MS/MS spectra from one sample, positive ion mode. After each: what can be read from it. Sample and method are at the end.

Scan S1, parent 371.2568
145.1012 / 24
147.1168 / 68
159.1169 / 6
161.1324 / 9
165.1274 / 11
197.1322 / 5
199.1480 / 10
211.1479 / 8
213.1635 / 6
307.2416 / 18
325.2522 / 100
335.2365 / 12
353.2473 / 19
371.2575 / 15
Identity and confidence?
Composition C24H35O3+; not identified further. Class: Steroids and steroid derivatives. Possibly formed in the source. (p = 1.00). RT = 6.3 min.
Fragment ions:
- 145.1012 C11H13+
- 147.1168 C11H15+
- 159.1169 C12H15+
- 161.1324 C12H17+
- 165.1274 C11H17O+
- 197.1322 C15H17+
- 199.1480 C15H19+
- 211.1479 C16H19+
- 213.1635 C16H21+
- 307.2416 C23H31+
- 325.2522 C23H33O+
- 335.2365 C24H31O+
- 353.2473 C24H33O2+
- 371.2575 C24H35O3+ precursor

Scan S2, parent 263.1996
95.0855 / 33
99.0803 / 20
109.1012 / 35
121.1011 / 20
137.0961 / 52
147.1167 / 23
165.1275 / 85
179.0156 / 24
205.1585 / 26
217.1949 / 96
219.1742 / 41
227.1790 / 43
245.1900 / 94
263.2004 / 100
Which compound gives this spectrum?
Composition C17H27O2+; not identified further. Possibly formed in the source. (p = 0.99). RT = 6.4 min.
Fragment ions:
- 95.0855 C7H11+
- 99.0803 C6H11O+
- 109.1012 C8H13+
- 121.1011 C9H13+
- 137.0961 C9H13O+
- 147.1167 C11H15+
- 165.1275 C11H17O+
- 205.1585 C14H21O+
- 217.1949 C16H25+
- 219.1742 C15H23O+
- 227.1790 C17H23+
- 245.1900 C17H25O+
- 263.2004 C17H27O2+ precursor

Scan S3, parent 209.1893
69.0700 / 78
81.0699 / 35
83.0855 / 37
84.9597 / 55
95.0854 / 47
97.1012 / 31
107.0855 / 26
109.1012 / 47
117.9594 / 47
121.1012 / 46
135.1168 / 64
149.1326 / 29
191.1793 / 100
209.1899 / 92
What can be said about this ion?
Composition C14H25O+; not identified further. Class: Fatty Acyls. (p = 1.00). RT = 6.4 min.
Fragment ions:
- 69.0700 C5H9+
- 81.0699 C6H9+
- 83.0855 C6H11+
- 95.0854 C7H11+
- 97.1012 C7H13+
- 107.0855 C8H11+
- 109.1012 C8H13+
- 121.1012 C9H13+
- 135.1168 C10H15+
- 149.1326 C11H17+
- 191.1793 C14H23+
- 209.1899 C14H25O+ precursor

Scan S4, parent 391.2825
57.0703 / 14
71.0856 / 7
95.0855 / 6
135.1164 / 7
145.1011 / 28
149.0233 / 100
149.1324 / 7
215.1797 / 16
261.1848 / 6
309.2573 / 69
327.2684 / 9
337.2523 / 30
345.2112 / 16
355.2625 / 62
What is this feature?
[M+H]+ of C24H38O4. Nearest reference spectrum 12-Ketolithocholic acid, CC(CCC(=O)O)C1CCC2C3CCC4CC(O)CCC4(C)C3CC(=O)C12C; the fit is partial, so an isomer is as likely. Class: Lipids and lipid-like molecules > Steroids and steroid derivatives. RT = 6.4 min.
Fragment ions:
- 95.0855 C7H11+
- 145.1011 C11H13+
- 149.0233 C8H5O3+
- 149.1324 C11H17+
- 215.1797 C16H23+
- 261.1848 C17H25O2+
- 309.2573 C23H33+
- 327.2684 C23H35O+
- 337.2523 C24H33O+
- 355.2625 C24H35O2+

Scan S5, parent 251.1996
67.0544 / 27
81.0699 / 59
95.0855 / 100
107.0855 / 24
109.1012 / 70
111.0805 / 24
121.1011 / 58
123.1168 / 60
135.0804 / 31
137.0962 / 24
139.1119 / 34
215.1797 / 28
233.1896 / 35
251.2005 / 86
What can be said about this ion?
Composition C16H27O2+; not identified further. Class: Fatty Acyls. (p = 1.00). RT = 6.4 min.
Fragment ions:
- 67.0544 C5H7+
- 81.0699 C6H9+
- 95.0855 C7H11+
- 107.0855 C8H11+
- 109.1012 C8H13+
- 111.0805 C7H11O+
- 121.1011 C9H13+
- 123.1168 C9H15+
- 135.0804 C9H11O+
- 137.0962 C9H13O+
- 139.1119 C9H15O+
- 215.1797 C16H23+
- 233.1896 C16H25O+
- 251.2005 C16H27O2+ precursor

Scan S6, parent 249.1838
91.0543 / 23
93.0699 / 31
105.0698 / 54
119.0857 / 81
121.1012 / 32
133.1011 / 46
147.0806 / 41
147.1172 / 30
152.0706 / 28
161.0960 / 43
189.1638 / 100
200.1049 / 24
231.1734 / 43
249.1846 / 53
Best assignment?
Composition C16H25O2+; not identified further. (p = 1.00). RT = 6.4 min.
Fragment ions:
- 91.0543 C7H7+
- 93.0699 C7H9+
- 105.0698 C8H9+
- 119.0857 C9H11+
- 121.1012 C9H13+
- 133.1011 C10H13+
- 147.0806 C10H11O+
- 147.1172 C11H15+
- 161.0960 C11H13O+
- 189.1638 C14H21+
- 231.1734 C16H23O+
- 249.1846 C16H25O2+ precursor

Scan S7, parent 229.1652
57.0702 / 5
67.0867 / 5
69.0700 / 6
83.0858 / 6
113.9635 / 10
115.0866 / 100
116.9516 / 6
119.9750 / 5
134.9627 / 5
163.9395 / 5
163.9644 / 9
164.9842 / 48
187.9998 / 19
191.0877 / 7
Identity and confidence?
Composition C10H21N4O2+; not identified further. (p = 0.99). RT = 6.5 min.
Fragment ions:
- 57.0702 C4H9+
- 69.0700 C5H9+
- 83.0858 C6H11+
- 115.0866 C5H11N2O+

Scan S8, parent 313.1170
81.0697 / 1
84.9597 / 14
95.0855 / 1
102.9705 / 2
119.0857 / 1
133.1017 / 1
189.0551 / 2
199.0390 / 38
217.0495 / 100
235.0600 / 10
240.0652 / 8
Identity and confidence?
Formula only (level 4): C17H16N2O4, [M+H]+. RT = 6.5 min.
Fragment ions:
- 199.0390 C12H7O3+
- 217.0495 C12H9O4+
- 240.0652 C14H10NO3+

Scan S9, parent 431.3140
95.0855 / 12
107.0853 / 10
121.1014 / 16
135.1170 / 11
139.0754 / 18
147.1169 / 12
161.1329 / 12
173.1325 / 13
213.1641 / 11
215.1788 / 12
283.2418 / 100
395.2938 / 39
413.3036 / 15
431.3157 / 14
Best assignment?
Composition C27H43O4+; not identified further. Class: Steroids and steroid derivatives. (p = 1.00). RT = 6.5 min.
Fragment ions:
- 95.0855 C7H11+
- 107.0853 C8H11+
- 121.1014 C9H13+
- 135.1170 C10H15+
- 139.0754 C8H11O2+
- 147.1169 C11H15+
- 161.1329 C12H17+
- 173.1325 C13H17+
- 213.1641 C16H21+
- 215.1788 C16H23+
- 283.2418 C21H31+
- 395.2938 C27H39O2+
- 413.3036 C27H41O3+
- 431.3157 C27H43O4+ precursor

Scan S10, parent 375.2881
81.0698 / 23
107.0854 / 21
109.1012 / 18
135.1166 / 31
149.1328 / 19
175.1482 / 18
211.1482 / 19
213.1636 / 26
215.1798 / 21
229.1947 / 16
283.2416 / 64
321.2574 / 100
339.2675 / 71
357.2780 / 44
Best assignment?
Composition C24H39O3+; not identified further. Class: Steroids and steroid derivatives. (p = 0.99). RT = 6.5 min.
Fragment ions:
- 81.0698 C6H9+
- 107.0854 C8H11+
- 109.1012 C8H13+
- 135.1166 C10H15+
- 149.1328 C11H17+
- 175.1482 C13H19+
- 213.1636 C16H21+
- 215.1798 C16H23+
- 229.1947 C17H25+
- 283.2416 C21H31+
- 321.2574 C24H33+
- 339.2675 C24H35O+
- 357.2780 C24H37O2+

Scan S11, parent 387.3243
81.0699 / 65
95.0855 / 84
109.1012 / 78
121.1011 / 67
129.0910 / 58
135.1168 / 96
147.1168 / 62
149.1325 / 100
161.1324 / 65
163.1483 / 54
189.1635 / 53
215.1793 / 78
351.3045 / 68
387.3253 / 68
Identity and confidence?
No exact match. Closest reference: 24(S)-hydroxycholesterol, CC(C)C(O)CCC(C)C1CCC2C3CC=C4CC(O)CCC4(C)C3CCC12C ([M+H-H2O]+ 385.3465), shifted by +1.9793 (+O -CH2). 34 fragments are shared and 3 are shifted. That gives C26H43O2+. The link is tentative. RT = 6.5 min.
Fragment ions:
- 81.0699 C6H9+
- 95.0855 C7H11+
- 109.1012 C8H13+
- 121.1011 C9H13+
- 129.0910 C7H13O2+
- 135.1168 C10H15+
- 147.1168 C11H15+
- 149.1325 C11H17+
- 161.1324 C12H17+
- 163.1483 C12H19+
- 189.1635 C14H21+
- 215.1793 C16H23+
- 387.3253 C26H43O2+ precursor

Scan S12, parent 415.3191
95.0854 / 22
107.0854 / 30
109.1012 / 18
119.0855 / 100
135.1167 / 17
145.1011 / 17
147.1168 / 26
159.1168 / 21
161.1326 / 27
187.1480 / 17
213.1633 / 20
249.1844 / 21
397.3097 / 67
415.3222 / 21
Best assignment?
Composition C27H43O3+; not identified further. Class: Steroids and steroid derivatives. (p = 1.00). RT = 6.6 min.
Fragment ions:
- 95.0854 C7H11+
- 107.0854 C8H11+
- 109.1012 C8H13+
- 119.0855 C9H11+
- 135.1167 C10H15+
- 145.1011 C11H13+
- 147.1168 C11H15+
- 159.1168 C12H15+
- 161.1326 C12H17+
- 187.1480 C14H19+
- 213.1633 C16H21+
- 249.1844 C16H25O2+
- 397.3097 C27H41O2+
- 415.3222 C27H43O3+ precursor

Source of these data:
Species: Felis chaus
Acquired on: Q Exactive
Preparation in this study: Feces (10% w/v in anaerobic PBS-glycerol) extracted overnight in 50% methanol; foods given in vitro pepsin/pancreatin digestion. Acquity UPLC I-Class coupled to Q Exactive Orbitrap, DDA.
Method: LC-MS/MS, Q Exactive, DDA
Material: feces
Extract: 50% methanol
Dataset: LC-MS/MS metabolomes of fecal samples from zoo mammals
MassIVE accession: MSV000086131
